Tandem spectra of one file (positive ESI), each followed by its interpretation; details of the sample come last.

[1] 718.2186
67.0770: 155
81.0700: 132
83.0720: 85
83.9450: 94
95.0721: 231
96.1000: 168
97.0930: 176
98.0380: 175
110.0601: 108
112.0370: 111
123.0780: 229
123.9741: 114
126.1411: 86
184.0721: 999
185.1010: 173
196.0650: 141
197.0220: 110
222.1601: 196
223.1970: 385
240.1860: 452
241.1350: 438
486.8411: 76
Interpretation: Formula only (level 4): C30H30F3N9O9, [M+H]+. Retention time: 1078 s.
Peaks:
- 241.1350 C9H19F2N2O3+
- 240.1860 C13H23FN3+
- 185.1010 C5H12F3N4+
- 81.0700 C6H9+

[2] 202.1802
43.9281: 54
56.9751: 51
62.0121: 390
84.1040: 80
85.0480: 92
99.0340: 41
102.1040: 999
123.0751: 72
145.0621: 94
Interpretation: Composition C11H24NO2+; not identified further. Estimated probability 0.97. Retention time: 417 s.

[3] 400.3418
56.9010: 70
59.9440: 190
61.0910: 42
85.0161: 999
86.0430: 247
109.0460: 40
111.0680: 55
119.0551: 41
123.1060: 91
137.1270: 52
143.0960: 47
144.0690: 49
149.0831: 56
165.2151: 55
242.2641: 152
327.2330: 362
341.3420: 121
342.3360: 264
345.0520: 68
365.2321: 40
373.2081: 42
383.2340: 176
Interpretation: Composition C23H46NO4+; not identified further. Estimated probability 0.93. Retention time: 923 s.
Peaks:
- 342.3360 C21H44NO2+ loss of C2H2O2

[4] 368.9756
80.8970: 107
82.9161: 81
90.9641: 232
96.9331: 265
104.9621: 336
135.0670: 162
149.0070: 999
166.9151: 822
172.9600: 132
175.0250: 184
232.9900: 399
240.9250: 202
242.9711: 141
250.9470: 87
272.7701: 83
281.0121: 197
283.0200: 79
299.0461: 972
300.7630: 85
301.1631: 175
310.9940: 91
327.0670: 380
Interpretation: Unassigned. Retention time: 436 s.

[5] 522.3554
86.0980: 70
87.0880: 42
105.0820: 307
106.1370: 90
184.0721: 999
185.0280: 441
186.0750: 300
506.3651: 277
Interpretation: Composition C26H53NO7P+; not identified further. Class: Glycerophospholipids. Estimated probability 0.97. Retention time: 984 s.
Peaks:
- 184.0721 C5H15NO4P+

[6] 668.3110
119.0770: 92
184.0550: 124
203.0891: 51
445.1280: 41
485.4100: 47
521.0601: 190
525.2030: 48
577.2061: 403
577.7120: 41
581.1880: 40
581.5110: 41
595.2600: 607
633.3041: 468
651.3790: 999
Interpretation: Unassigned. Retention time: 920 s.

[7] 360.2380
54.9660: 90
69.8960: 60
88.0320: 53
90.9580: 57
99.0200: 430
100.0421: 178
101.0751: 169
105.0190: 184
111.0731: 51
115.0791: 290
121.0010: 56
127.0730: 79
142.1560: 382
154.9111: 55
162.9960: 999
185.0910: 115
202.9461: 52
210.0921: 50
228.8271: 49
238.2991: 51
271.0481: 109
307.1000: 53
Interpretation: No confident match or formula. Retention time: 71 s.

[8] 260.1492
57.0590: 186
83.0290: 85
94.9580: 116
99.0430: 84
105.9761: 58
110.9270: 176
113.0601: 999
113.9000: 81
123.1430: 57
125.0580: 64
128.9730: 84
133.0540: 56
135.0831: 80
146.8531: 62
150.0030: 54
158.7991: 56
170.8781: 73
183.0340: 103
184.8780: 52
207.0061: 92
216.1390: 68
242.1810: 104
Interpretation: Composition C12H22NO5+; not identified further. Estimated probability 0.95. Retention time: 8 s.
Peaks:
- 113.0601 C6H9O2+
- 105.9761 CNO5+
- 99.0430 C5H7O2+

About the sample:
Organism: Homo sapiens
Mass spectrometer: Orbitrap Eclipse
Preparation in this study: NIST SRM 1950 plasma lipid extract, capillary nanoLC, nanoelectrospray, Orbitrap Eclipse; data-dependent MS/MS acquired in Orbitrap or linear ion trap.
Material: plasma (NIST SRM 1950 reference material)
Method: MS/MS in quadrupole linear ion trap
Dataset: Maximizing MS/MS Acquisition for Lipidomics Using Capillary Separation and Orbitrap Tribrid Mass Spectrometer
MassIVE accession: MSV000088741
